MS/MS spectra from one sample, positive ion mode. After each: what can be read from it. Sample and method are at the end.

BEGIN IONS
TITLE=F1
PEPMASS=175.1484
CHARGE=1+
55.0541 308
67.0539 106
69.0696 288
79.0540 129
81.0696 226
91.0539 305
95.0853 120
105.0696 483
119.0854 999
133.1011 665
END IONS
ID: Ion formula C13H19+; adduct and structure open. Confidence 1.00. Retention 5.6 min.
Possible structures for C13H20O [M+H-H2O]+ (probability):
2,5,5-trimethyl-1,3,6,7-tetrahydronaphthalen-2-ol, CC1(O)CC=C2C(=CCCC2(C)C)C1: 0.12
CC1=CC2=CC(O)CC(C)(C)C2CC1 (in silico): 0.03
none of these: 0.85

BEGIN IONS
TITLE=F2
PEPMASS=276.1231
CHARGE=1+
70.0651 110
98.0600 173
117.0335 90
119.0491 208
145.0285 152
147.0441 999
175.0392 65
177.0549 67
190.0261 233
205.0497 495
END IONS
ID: Assigned ions: 205.0497 C11H9O4+, 147.0441 C9H7O2+. Ion C15H18NO4+, likely [M+H]+ of C15H17NO4; structure open. Confidence 0.94. Retention 5.4 min.
Possible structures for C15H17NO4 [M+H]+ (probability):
COc1cc(C=CC(=O)N2CCCC2)cc2c1OCO2: 0.13
COc1cc2c(cc1C=CC(=O)N1CCCC1)OCO2: 0.08
none of these: 0.79

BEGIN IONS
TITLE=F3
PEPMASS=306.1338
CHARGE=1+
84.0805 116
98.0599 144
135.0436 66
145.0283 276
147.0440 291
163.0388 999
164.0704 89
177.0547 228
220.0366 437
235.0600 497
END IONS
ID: Ion formula C16H20NO5+; adduct and structure open. Confidence 1.00. Retention 5.7 min.

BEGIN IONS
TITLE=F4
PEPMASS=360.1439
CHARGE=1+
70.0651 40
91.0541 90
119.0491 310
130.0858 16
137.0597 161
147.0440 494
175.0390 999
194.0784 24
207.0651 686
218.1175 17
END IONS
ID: Ion formula C19H22NO6+; adduct and structure open. Likely class: Cinnamic acids and derivatives. Confidence 1.00. Retention 5.5 min.

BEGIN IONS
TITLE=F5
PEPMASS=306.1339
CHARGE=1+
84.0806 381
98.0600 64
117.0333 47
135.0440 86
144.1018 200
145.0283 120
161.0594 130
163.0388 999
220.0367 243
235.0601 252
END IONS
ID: Main product ions: 235.0601 C12H11O5+, 163.0388 C9H7O3+, 144.1018 C7H14NO2+, 84.0806 C5H10N+. Ion formula C16H20NO5+; adduct and structure open. Confidence 1.00. Retention 5.8 min.

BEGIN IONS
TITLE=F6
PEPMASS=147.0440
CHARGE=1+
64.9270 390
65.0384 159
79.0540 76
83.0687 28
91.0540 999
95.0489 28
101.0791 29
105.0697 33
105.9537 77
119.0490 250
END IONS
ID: Ion formula C9H7O2+; adduct and structure open. May be an in-source fragment. Confidence 1.00. Retention 5.7 min.

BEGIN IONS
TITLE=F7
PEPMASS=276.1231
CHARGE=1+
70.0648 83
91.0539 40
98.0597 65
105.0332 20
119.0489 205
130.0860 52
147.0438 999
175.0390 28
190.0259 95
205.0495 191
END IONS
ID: Fragment formulas: 205.0495 C11H9O4+, 147.0438 C9H7O2+, 130.0860 C6H12NO2+, 119.0489 C8H7O+, 98.0597 C5H8NO+, 70.0648 C4H8N+. Ion formula C15H18NO4+; adduct and structure open. Confidence 1.00. Retention 5.5 min.

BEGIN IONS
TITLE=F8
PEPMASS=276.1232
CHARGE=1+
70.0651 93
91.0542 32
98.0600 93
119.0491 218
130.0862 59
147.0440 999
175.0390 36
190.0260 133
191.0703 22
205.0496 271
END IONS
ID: Ion formula C15H18NO4+; adduct and structure open. Confidence 1.00. Retention 5.4 min.

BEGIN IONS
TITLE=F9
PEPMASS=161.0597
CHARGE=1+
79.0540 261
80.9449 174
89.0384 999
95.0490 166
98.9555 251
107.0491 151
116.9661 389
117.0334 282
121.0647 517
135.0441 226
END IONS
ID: Ion formula C10H9O2+; adduct and structure open. Confidence 0.95. Retention 5.8 min.

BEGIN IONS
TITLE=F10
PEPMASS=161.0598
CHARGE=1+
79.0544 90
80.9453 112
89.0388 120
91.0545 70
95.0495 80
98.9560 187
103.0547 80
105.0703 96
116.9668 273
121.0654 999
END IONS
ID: Peaks explained: 105.0703 C8H9+, 103.0547 C8H7+, 95.0495 C6H7O+, 91.0545 C7H7+, 89.0388 C7H5+, 79.0544 C6H7+. Ion formula C10H9O2+; adduct and structure open. Confidence 0.95. Retention 5.8 min.

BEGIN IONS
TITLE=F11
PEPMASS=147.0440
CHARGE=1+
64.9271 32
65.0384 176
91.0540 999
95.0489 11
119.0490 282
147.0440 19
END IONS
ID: Ion formula C9H7O2+; adduct and structure open. Confidence 1.00. Retention 5.4 min.

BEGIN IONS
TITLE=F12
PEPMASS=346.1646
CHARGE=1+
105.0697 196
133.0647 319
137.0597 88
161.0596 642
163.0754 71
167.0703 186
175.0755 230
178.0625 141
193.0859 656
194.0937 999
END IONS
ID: Peaks explained: 193.0859 C11H13O3+, 161.0596 C10H9O2+, 133.0647 C9H9O+. Ion formula C19H24NO5+; adduct and structure open. Confidence 0.98. Retention 5.6 min.

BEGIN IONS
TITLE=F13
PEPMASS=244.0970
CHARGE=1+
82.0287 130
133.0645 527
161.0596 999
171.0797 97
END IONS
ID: Ion C14H14NO3+, likely [M+H]+ of C14H13NO3; structure open. Likely class: Cinnamic acids and derivatives. Confidence 0.97. Retention 5.6 min.

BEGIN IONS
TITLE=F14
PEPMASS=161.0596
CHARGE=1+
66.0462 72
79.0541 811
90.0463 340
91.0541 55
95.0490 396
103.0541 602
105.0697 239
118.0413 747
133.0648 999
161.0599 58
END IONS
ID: Ion formula C10H9O2+; adduct and structure open. Confidence 0.99. Retention 5.8 min.

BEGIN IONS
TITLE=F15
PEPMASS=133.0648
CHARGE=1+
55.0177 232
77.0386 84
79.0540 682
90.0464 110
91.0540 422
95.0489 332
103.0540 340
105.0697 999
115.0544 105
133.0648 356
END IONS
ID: Ion formula C9H9O+; adduct and structure open. May be an in-source fragment. Confidence 1.00. Retention 5.6 min.

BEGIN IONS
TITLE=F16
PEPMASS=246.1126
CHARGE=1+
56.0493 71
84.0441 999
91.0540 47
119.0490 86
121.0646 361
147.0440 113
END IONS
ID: Peaks explained: 147.0440 C9H7O2+, 121.0646 C8H9O+, 119.0490 C8H7O+, 91.0540 C7H7+, 84.0441 C4H6NO+, 56.0493 C3H6N+. Ion formula C14H16NO3+; adduct and structure open. Confidence 1.00. Retention 5.4 min.

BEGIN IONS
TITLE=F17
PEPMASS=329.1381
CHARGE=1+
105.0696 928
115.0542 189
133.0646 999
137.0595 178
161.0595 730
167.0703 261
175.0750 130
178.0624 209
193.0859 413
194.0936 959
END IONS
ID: Fragment formulas: 193.0859 C11H13O3+, 161.0595 C10H9O2+, 133.0646 C9H9O+, 105.0696 C8H9+. Ion formula C19H21O5+; adduct and structure open. Confidence 1.00. Retention 5.4 min.

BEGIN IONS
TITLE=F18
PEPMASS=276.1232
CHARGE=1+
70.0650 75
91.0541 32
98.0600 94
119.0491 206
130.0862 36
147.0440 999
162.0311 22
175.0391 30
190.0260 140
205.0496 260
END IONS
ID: Ion formula C15H18NO4+; adduct and structure open. Confidence 1.00. Retention 5.7 min.

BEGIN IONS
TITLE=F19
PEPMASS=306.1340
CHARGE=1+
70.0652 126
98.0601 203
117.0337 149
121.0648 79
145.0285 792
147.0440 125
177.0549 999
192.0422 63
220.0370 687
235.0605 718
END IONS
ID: Ion C16H20NO5+, likely [M+H]+ of C16H19NO5; structure open. Confidence 0.98. Retention 5.5 min.

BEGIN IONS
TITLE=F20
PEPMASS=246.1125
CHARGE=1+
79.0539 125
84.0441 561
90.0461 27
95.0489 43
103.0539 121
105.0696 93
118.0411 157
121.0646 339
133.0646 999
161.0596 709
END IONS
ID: Ion formula C14H16NO3+; adduct and structure open. Likely class: Cinnamic acids and derivatives. Confidence 1.00. Retention 5.8 min.

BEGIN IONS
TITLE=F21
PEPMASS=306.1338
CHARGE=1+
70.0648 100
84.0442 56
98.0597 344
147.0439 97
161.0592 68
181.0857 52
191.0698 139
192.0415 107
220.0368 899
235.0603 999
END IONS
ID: Main product ions: 235.0603 C12H11O5+, 191.0698 C11H11O3+, 98.0597 C5H8NO+, 70.0648 C4H8N+. Ion formula C16H20NO5+; adduct and structure open. Confidence 1.00. Retention 5.4 min.

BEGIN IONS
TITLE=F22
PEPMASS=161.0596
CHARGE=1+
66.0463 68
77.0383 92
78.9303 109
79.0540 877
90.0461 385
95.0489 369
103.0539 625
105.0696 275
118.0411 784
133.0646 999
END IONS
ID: Assigned ions: 133.0646 C9H9O+, 103.0539 C8H7+, 95.0489 C6H7O+, 79.0540 C6H7+. Ion formula C10H9O2+; adduct and structure open. Likely class: Cinnamic acids and derivatives. Confidence 1.00. Retention 5.4 min.

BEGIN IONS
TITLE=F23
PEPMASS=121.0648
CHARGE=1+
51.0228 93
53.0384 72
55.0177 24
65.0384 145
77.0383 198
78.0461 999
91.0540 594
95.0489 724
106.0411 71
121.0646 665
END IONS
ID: Ion formula C8H9O+; adduct and structure open. Confidence 1.00. Retention 5.5 min.

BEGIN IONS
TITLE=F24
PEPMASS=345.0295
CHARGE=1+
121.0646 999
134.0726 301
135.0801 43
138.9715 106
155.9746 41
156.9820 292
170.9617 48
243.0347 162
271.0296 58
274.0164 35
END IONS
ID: Not annotated. Retention 5.6 min.

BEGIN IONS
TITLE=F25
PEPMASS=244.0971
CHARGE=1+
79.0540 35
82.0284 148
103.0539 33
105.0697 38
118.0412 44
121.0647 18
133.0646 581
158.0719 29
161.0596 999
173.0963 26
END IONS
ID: Ion C14H14NO3+, likely [M+H]+ of C14H13NO3; structure open. Likely class: Cinnamic acids and derivatives. Confidence 0.96. Retention 5.8 min.

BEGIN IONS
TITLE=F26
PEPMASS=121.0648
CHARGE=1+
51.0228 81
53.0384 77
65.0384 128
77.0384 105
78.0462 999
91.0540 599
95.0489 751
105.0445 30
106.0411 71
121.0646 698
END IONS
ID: Peaks explained: 95.0489 C6H7O+, 91.0540 C7H7+. Ion formula C8H9O+; adduct and structure open. Confidence 1.00. Retention 5.6 min.

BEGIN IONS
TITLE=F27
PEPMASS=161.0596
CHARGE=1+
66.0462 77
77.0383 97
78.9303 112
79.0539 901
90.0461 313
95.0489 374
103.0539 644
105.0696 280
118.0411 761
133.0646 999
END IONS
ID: Ion formula C10H9O2+; adduct and structure open. Likely class: Cinnamic acids and derivatives. Confidence 1.00. Retention 5.6 min.

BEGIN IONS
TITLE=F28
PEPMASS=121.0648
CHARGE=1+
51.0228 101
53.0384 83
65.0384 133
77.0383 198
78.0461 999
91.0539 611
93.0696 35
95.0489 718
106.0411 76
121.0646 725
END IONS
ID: Ion formula C8H9O+; adduct and structure open. Confidence 1.00. Retention 5.4 min.

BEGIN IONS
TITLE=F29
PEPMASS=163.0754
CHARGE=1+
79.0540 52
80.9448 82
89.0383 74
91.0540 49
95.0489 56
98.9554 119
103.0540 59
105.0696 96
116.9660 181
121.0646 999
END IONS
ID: Peaks explained: 121.0646 C8H9O+, 105.0696 C8H9+, 103.0540 C8H7+, 95.0489 C6H7O+, 89.0383 C7H5+, 79.0540 C6H7+. Ion formula C10H11O2+; adduct and structure open. May be an in-source fragment. Confidence 1.00. Retention 5.5 min.

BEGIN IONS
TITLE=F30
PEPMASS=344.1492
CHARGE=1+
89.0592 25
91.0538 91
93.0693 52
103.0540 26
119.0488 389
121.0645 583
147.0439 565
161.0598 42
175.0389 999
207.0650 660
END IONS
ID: Fragments: 207.0650 C11H11O4+, 175.0389 C10H7O3+. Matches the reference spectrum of N-trans-Sinapoyltyramine. Formula C19H21NO5, ion [M+H]+, structure COc1cc(C=CC(=O)NCCc2ccc(O)cc2)cc(OC)c1O. (Cinnamic acids and derivatives). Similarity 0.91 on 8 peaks. Retention 5.8 min.

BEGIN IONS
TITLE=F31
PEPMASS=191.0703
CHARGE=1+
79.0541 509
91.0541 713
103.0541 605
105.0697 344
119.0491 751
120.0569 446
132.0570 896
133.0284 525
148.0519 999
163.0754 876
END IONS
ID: Main product ions: 163.0754 C10H11O2+, 119.0491 C8H7O+, 103.0541 C8H7+, 91.0541 C7H7+. Level 2: 3,4-Dimethoxycinnamic acid | C11H12O4 | [M+H-H2O]+ | COc1ccc(C=CC(=O)O)cc1OC Regioisomers cannot be ruled out by MS2. Belongs to Cinnamic acids and derivatives. Retention 5.5 min.

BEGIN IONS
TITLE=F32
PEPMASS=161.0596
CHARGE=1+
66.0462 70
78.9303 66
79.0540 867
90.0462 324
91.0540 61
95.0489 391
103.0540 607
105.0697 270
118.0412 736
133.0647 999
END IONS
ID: Fragments: 133.0647 C9H9O+, 105.0697 C8H9+, 103.0540 C8H7+, 95.0489 C6H7O+, 91.0540 C7H7+, 79.0540 C6H7+. Ion formula C10H9O2+; adduct and structure open. Likely class: Cinnamic acids and derivatives. Confidence 1.00. Retention 5.7 min.

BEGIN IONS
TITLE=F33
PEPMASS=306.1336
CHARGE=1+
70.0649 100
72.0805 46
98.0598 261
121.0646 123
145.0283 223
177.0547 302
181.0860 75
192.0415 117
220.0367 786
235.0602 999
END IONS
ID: Ion formula C16H20NO5+; adduct and structure open. Confidence 1.00. Retention 5.4 min.

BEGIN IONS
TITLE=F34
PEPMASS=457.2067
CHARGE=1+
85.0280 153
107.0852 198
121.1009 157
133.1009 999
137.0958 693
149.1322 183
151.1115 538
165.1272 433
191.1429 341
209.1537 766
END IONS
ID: Assigned ions: 209.1537 C13H21O2+, 133.1009 C10H13+. Ion formula C22H33O10+; adduct and structure open. Likely class: Fatty Acyls. Confidence 1.00. Retention 5.7 min.

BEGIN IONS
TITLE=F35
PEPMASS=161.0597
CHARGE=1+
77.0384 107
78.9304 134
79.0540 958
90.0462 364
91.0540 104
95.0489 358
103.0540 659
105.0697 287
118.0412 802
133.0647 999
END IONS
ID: Ion formula C10H9O2+; adduct and structure open. Likely class: Cinnamic acids and derivatives. Confidence 1.00. Retention 5.6 min.

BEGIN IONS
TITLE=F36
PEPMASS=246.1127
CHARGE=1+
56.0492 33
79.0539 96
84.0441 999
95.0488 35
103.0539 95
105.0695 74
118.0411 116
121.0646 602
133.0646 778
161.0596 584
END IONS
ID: Fragments: 161.0596 C10H9O2+, 133.0646 C9H9O+, 121.0646 C8H9O+, 103.0539 C8H7+, 84.0441 C4H6NO+, 79.0539 C6H7+. Ion formula C14H16NO3+; adduct and structure open. Likely class: Cinnamic acids and derivatives. Confidence 1.00. Retention 5.8 min.

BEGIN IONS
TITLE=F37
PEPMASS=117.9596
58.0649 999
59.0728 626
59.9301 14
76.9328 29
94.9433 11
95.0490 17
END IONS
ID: Unassigned. Retention 5.7 min.

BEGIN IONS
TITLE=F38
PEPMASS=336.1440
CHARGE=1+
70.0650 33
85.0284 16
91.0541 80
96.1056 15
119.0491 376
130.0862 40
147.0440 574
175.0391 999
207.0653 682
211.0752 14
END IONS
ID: Ion formula C17H22NO6+; adduct and structure open. Confidence 1.00. Retention 5.4 min.

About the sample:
Organism or sample type: Piper
MS platform: Orbitrap ID-X
Preparation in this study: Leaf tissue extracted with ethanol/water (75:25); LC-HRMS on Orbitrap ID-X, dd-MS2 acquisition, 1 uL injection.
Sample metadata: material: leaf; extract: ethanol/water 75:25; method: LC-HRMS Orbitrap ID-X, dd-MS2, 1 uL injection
Dataset: Piper Plants LC-HRMS Screening
